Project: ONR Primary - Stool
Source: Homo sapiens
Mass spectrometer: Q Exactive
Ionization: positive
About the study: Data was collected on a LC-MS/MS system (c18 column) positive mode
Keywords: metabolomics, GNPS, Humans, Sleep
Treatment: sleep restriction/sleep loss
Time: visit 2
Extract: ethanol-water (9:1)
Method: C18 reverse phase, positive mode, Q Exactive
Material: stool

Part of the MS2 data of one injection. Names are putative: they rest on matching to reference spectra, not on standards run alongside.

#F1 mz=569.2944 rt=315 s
55.018:34 55.055:205[C4H7+] 67.055:125[C5H7+] 69.070:118[C5H9+] 79.054:261[C6H7+] 81.070:382[C6H9+] 83.086:466[C6H11+] 93.070:56[C7H9+] 95.085:537[C7H11+] 97.101:483[C7H13+] 101.024:42[C4H5O3+] 105.070:207[C8H9+] 107.086:165[C8H11+] 109.102:31 111.080:269[C7H11O+] 123.080:999[C8H11O+] 125.096:511[C8H13O+] 139.075:310[C8H11O2+] 141.091:237[C8H13O2+] 143.107:36 151.075:139[C9H11O2+] 153.091:322[C9H13O2+] 157.086:119[C8H13O3+] 171.102:60[C9H15O3+] 175.097:273[C8H15O4+] 187.096:181[C9H15O4+] 189.112:328[C9H17O4+] 213.112:129[C11H17O4+] 227.128:230[C12H19O4+] 243.123:171[C12H19O5+] 245.140:43 307.194:31 395.202:35 399.200:37 523.771:33 550.030:35
ID: Ion formula C29H45O11+; adduct and structure open. (p = 0.92)

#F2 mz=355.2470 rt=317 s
55.018:54[C3H3O+] 55.055:354[C4H7+] 67.055:210[C5H7+] 69.070:189[C5H9+] 71.086:109[C5H11+] 79.054:102[C6H7+] 81.070:182[C6H9+] 83.086:999[C6H11+] 93.070:192[C7H9+] 95.049:51[C6H7O+] 95.085:235[C7H11+] 97.101:488[C7H13+] 99.080:77[C6H11O+] 107.085:203[C8H11+] 109.101:103[C8H13+] 111.080:510[C7H11O+] 119.085:37 121.065:75[C8H9O+] 121.101:84[C9H13+] 123.080:107[C8H11O+] 125.096:722[C8H13O+] 129.091:217[C7H13O2+] 133.101:63[C10H13+] 135.080:80[C9H11O+] 139.075:415[C8H11O2+] 151.112:117[C10H15O+] 153.091:122[C9H13O2+] 157.086:233[C8H13O3+] 171.101:122[C9H15O3+] 175.096:642[C8H15O4+] 189.112:356[C9H17O4+] 201.055:93 263.200:244[C17H27O2+ (C3H8O3 lost)] 281.178:37 281.210:388[C17H29O3+ (C3H6O2 lost)] 355.245:59[precursor]
ID: Ion formula C20H35O5+; adduct and structure open. (p = 0.98)

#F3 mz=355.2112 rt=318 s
55.018:43[C3H3O+] 55.055:296[C4H7+] 67.055:194[C5H7+] 69.034:30 69.070:123[C5H9+] 71.086:29 79.055:140[C6H7+] 81.070:148[C6H9+] 83.086:838[C6H11+] 93.070:141[C7H9+] 95.086:152[C7H11+] 97.101:552[C7H13+] 99.080:30 105.070:40[C8H9+] 107.085:151[C8H11+] 109.101:81[C8H13+] 111.080:436[C7H11O+] 121.101:30 123.080:92[C8H11O+] 125.096:606[C8H13O+] 129.091:221[C7H13O2+] 135.080:78[C9H11O+] 139.075:278[C8H11O2+] 143.107:66[C8H15O2+] 151.076:37[C9H11O2+] 151.111:37[C10H15O+] 153.091:156[C9H13O2+] 157.086:167[C8H13O3+] 171.102:87[C9H15O3+] 175.097:458[C8H15O4+] 189.112:435[C9H17O4+] 201.054:96 263.199:66 281.176:35 281.211:86[C17H29O3+ (C2H2O3 lost)] 355.212:999[precursor]
ID: Ion formula probably C19H31O6+. (p = 0.88)

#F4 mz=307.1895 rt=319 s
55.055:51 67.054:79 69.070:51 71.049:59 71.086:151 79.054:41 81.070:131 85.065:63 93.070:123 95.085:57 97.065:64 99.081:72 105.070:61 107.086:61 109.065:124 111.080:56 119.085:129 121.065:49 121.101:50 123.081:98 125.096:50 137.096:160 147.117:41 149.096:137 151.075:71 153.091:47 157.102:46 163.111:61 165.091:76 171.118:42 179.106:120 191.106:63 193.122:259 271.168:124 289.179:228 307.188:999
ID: Unknown.

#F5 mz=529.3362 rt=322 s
55.055:307[C4H7+] 67.055:147[C5H7+] 69.034:60[C4H5O+] 69.070:84[C5H9+] 79.054:189[C6H7+] 81.070:111[C6H9+] 83.049:44[C5H7O+] 83.086:244[C6H11+] 93.070:43[C7H9+] 97.101:779[C7H13+] 98.104:31 107.085:243[C8H11+] 125.096:999[C8H13O+] 126.099:49 135.080:48[C9H11O+] 143.107:168[C8H15O2+] 153.091:183[C9H13O2+] 171.101:176[C9H15O3+] 189.112:608[C9H17O4+] 190.115:45 199.133:42[C11H19O3+] 227.127:66[C12H19O4+] 245.139:32 267.195:53[C16H27O3+] 277.179:37 369.228:67[C20H33O6+] 529.339:58[precursor]
ID: Ion formula probably C28H49O9+. Another ion of the same compound would help confirm this. (p = 0.70)

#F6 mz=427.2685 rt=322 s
55.055:285[C4H7+] 67.054:134[C5H7+] 69.034:122[C4H5O+] 69.070:113[C5H9+] 71.049:156[C4H7O+] 79.054:152[C6H7+] 81.070:830[C6H9+] 83.086:371[C6H11+] 85.065:89[C5H9O+] 91.054:82[C7H7+] 93.070:243[C7H9+] 95.085:727[C7H11+] 97.101:816[C7H13+] 99.081:71[C6H11O+] 105.070:86[C8H9+] 107.086:448[C8H11+] 109.064:98[C7H9O+] 109.101:282[C8H13+] 111.081:98[C7H11O+] 119.086:144[C9H11+] 121.101:140[C9H13+] 125.096:999[C8H13O+] 133.101:101[C10H13+] 135.080:98[C9H11O+] 137.133:342[C10H17+] 139.112:79[C9H15O+] 143.107:69[C8H15O2+] 147.117:279[C11H15+] 149.096:104[C10H13O+] 159.082:78 161.095:75[C11H13O+] 163.112:112[C11H15O+] 189.112:568[C9H17O4+] 199.147:87 201.149:494[C11H21O3+] 227.128:255[C12H19O4+]
ID: C23H39O7+; most likely C23H38O7 as [M+H]+. No structure assigned. (p = 0.72)

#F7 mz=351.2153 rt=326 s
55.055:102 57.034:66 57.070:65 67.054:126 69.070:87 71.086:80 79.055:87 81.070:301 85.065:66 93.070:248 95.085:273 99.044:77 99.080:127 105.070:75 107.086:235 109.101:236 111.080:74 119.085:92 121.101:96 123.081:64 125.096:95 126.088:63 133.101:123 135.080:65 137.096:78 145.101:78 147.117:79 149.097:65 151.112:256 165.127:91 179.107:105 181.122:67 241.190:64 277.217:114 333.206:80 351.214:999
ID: Unassigned.

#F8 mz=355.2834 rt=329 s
55.055:314[C4H7+] 57.034:112[C3H5O+] 57.070:490[C4H9+] 67.055:467[C5H7+] 69.070:671[C5H9+] 71.086:542[C5H11+] 79.054:114[C6H7+] 81.070:999[C6H9+] 83.086:904[C6H11+] 93.070:275[C7H9+] 95.085:992[C7H11+] 97.101:517[C7H13+] 99.080:128[C6H11O+] 105.070:90[C8H9+] 107.086:163[C8H11+] 109.101:438[C8H13+] 111.081:247[C7H11O+] 111.117:143[C8H15+] 119.085:106[C9H11+] 121.101:173[C9H13+] 123.117:123[C9H15+] 124.020:82 125.096:321[C8H13O+] 133.101:296[C10H13+] 135.117:138[C10H15+] 137.095:105[C9H13O+] 137.132:102[C10H17+] 147.117:237[C11H15+] 151.112:108[C10H15O+] 155.143:106[C10H19O+] 173.095:84[C12H13O+] 175.149:83[C13H19+] 189.112:96[C9H17O4+] 200.856:86 245.225:87 355.285:653[precursor]
ID: C21H39O4+; most likely C21H38O4 as [M+H]+. No structure assigned. Likely class: Fatty Acyls. (p = 0.92)

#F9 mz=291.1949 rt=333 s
55.018:87[C3H3O+] 55.055:95[C4H7+] 67.055:154[C5H7+] 71.086:165[C5H11+] 79.054:131[C6H7+] 81.070:207[C6H9+] 91.054:102[C7H7+] 93.070:225[C7H9+] 95.086:150[C7H11+] 99.080:151[C6H11O+] 105.070:83[C8H9+] 107.049:241[C7H7O+] 107.085:158[C8H11+] 109.101:118[C8H13+] 111.080:85[C7H11O+] 119.086:111[C9H11+] 121.101:122[C9H13+] 123.080:92[C8H11O+] 131.085:78[C10H11+] 133.101:103[C10H13+] 135.080:115[C9H11O+] 145.101:76[C11H13+] 147.080:86[C10H11O+] 147.116:77[C11H15+] 149.096:159[C10H13O+] 151.112:157 153.090:124[C9H13O2+] 161.096:82[C11H13O+] 163.112:191[C11H15O+] 165.091:83 175.111:79[C12H15O+] 177.127:118[C12H17O+] 193.122:98 245.189:116 273.184:205[C18H25O2+ (H2O lost)] 291.195:999[precursor]
ID: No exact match. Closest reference: FA 18:3;O2 ([M+H-H2O]+ 293.2111), shifted by -2.0157 (-H2). Ion formula C18H27O3+. The formula is firmer than the structure.

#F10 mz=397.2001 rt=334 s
55.055:216[C4H7+] 67.054:266[C5H7+] 69.034:76[C4H5O+] 69.070:52[C5H9+] 79.054:145[C6H7+] 81.070:142[C6H9+] 83.049:44[C5H7O+] 83.086:229[C6H11+] 93.070:96[C7H9+] 97.101:834[C7H13+] 107.085:269[C8H11+] 109.101:112[C8H13+] 117.070:39 119.085:999[C9H11+] 120.089:54 125.096:953[C8H13O+] 126.099:51 135.080:132[C9H11O+] 143.107:71[C8H15O2+] 153.091:193[C9H13O2+] 171.101:238[C9H15O3+] 189.112:688[C9H17O4+] 227.128:301[C12H19O4+] 245.138:187[C12H21O5+]
ID: Formula only (level 4): ion C24H29O5+; adduct uncertain.

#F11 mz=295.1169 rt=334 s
55.055:78[C4H7+] 57.070:71[C4H9+] 67.054:144[C5H7+] 69.070:134[C5H9+] 71.086:60[C5H11+] 79.054:87[C6H7+] 81.034:58[C5H5O+] 81.070:161[C6H9+] 83.086:67[C6H11+] 85.101:134[C6H13+] 91.054:67[C7H7+] 93.070:139[C7H9+] 95.049:107[C6H7O+] 95.085:131[C7H11+] 97.028:136[C5H5O2+] 97.101:67[C7H13+] 99.080:69[C6H11O+] 105.070:101[C8H9+] 107.085:136[C8H11+] 109.065:48[C7H9O+] 109.101:97[C8H13+] 113.096:124[C7H13O+] 119.085:69[C9H11+] 121.101:57[C9H13+] 125.096:55[C8H13O+] 133.065:999[C9H9O+] 133.101:74[C10H13+] 134.068:50 137.096:60[C9H13O+] 149.096:53[C10H13O+] 151.076:77[C9H11O2+] 151.112:126[C10H15O+] 163.075:72[C10H11O2+] 163.111:48[C11H15O+] 165.127:249[C11H17O+] 277.215:355
ID: Ion formula C15H19O6+; adduct and structure open. (p = 0.95)

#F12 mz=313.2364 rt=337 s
55.055:210[C4H7+] 57.034:115[C3H5O+] 57.070:258[C4H9+] 67.055:547[C5H7+] 69.070:298[C5H9+] 71.086:999[C5H11+] 81.070:485[C6H9+] 83.086:367[C6H11+] 85.065:108[C5H9O+] 93.070:210[C7H9+] 95.049:56[C6H7O+] 95.085:556[C7H11+] 97.101:469[C7H13+] 99.080:788[C6H11O+] 107.085:318[C8H11+] 109.101:380[C8H13+] 111.116:82[C8H15+] 113.096:72[C7H13O+] 119.085:103[C9H11+] 121.100:80[C9H13+] 123.117:216[C9H15+] 125.096:88[C8H13O+] 127.111:99[C8H15O+] 133.101:111[C10H13+] 137.096:57[C9H13O+] 139.111:70[C9H15O+] 147.117:112[C11H15+] 161.132:82[C12H17+] 171.102:62[C9H15O3+] 193.195:72[C14H25+] 203.179:327[C15H23+] 211.207:63 221.191:78 257.212:376[C15H29O3+ (C3H4O lost)] 294.243:235 313.239:345[precursor]
ID: Ion formula C18H33O4+; adduct and structure open. (p = 1.00).
Structure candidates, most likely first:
0.07 9-hydroxy-9-(4-hydroxy-5-pentyloxolan-2-yl)nonanoic acid, CCCCCC1OC(C(O)CCCCCCCC(=O)O)CC1O as [M+H-H2O]+
0.05 CCCCCC1OC1CC1OC1CCCCCCCC(=O)O as [M+H]+
0.88 not listed

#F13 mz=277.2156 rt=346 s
55.055:52[C4H7+] 57.070:51[C4H9+] 67.054:214[C5H7+] 69.070:124[C5H9+] 71.086:139[C5H11+] 79.054:212[C6H7+] 81.070:306[C6H9+] 83.086:99[C6H11+] 91.054:113[C7H7+] 93.070:388[C7H9+] 95.049:92[C6H7O+] 95.086:259[C7H11+] 97.101:50[C7H13+] 99.080:55[C6H11O+] 105.070:117[C8H9+] 107.085:258[C8H11+] 109.065:90[C7H9O+] 109.101:161[C8H13+] 119.085:175[C9H11+] 121.101:247[C9H13+] 123.080:50[C8H11O+] 133.101:192[C10H13+] 135.117:211[C10H15+] 137.096:105 145.101:99[C11H13+] 147.117:136[C11H15+] 149.096:90 149.132:202[C11H17+] 157.101:55 159.117:48[C12H15+] 161.132:143[C12H17+] 163.112:89[C11H15O+] 171.117:96 259.168:48 259.207:77 277.216:999[precursor]
ID: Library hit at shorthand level: FA 18:3;O | C18H30O3 | [M+H-H2O]+.

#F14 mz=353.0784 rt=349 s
55.018:51[C3H3O+] 55.055:378[C4H7+] 67.055:733[C5H7+] 69.034:59[C4H5O+] 69.070:86[C5H9+] 71.086:64[C5H11+] 79.054:378[C6H7+] 81.070:533[C6H9+] 83.049:61[C5H7O+] 83.085:116[C6H11+] 91.054:69[C7H7+] 93.070:134[C7H9+] 95.085:368[C7H11+] 97.101:393[C7H13+] 99.080:52[C6H11O+] 103.046:49 105.070:71[C8H9+] 107.085:379[C8H11+] 109.101:999[C8H13+] 111.080:72[C7H11O+] 119.086:111[C9H11+] 121.101:94[C9H13+] 125.096:306[C8H13O+] 131.086:61[C10H11+] 135.117:93[C10H15+] 145.101:88[C11H13+] 147.117:56[C11H15+] 149.096:76[C10H13O+] 155.106:59 173.117:203 173.131:75 187.148:65 226.106:59 256.312:74 261.221:235 302.982:55
ID: C18H18KO5+; most likely C18H18O5 as [M+K]+. No structure assigned. (p = 0.73)

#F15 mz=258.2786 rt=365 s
57.034:45[C3H5O+] 58.066:613[C3H8N+] 62.061:124[C2H8NO+] 69.070:47[C5H9+] 71.086:34[C5H11+] 81.070:128[C6H9+] 82.883:37 95.085:35[C7H11+] 95.996:30 105.070:33 107.085:43 119.085:52 121.101:130 131.085:53 132.171:32 139.111:75 143.086:54 145.102:39 147.117:36 157.100:34 185.132:40 199.148:36 203.128:45 241.194:53 258.278:999[precursor]
ID: Ion formula C16H36NO+; adduct and structure open. (p = 0.98)

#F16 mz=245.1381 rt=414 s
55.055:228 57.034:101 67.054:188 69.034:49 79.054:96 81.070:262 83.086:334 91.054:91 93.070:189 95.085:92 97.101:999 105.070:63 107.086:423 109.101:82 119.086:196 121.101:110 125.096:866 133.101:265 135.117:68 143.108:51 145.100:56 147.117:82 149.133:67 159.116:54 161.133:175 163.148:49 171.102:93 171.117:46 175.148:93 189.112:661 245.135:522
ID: No annotation.

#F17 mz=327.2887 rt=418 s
57.070:550[C4H9+] 67.055:94[C5H7+] 69.070:124[C5H9+] 81.070:999[C6H9+] 83.086:125[C6H11+] 89.060:123 90.064:45 95.086:289[C7H11+] 97.101:235[C7H13+] 105.070:83[C8H9+] 107.085:83[C8H11+] 109.101:200[C8H13+] 115.134:51 119.086:76[C9H11+] 123.117:94[C9H15+] 127.112:264[C8H15O+] 133.086:75 133.101:126[C10H13+] 145.086:50[C7H13O3+] 149.132:73[C11H17+] 161.132:80[C12H17+] 175.907:61 181.159:59[C12H21O+] 212.023:59 245.225:192[C18H29+ (C2H10O3 lost)] 263.237:59[C18H31O+ (C2H8O2 lost)] 276.004:64
ID: Ion formula C20H39O3+; adduct and structure open. (p = 0.99)

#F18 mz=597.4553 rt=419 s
51.005:43 57.070:452[C4H9+] 69.070:72[C5H9+] 71.060:58 71.086:315[C5H11+] 73.065:93[C4H9O+] 81.070:62[C6H9+] 85.101:227[C6H13+] 89.060:999[C4H9O2+] 103.943:52 105.033:90[C7H5O+] 106.006:51 129.069:46[C10H9+] 133.086:463[C6H13O3+] 149.060:217[C9H9O2+] 149.096:74[C10H13O+] 163.075:220[C10H11O2+] 164.079:66 177.111:90[C8H17O4+] 232.005:59
ID: Ion formula C31H65O10+; adduct and structure open. (p = 0.99)
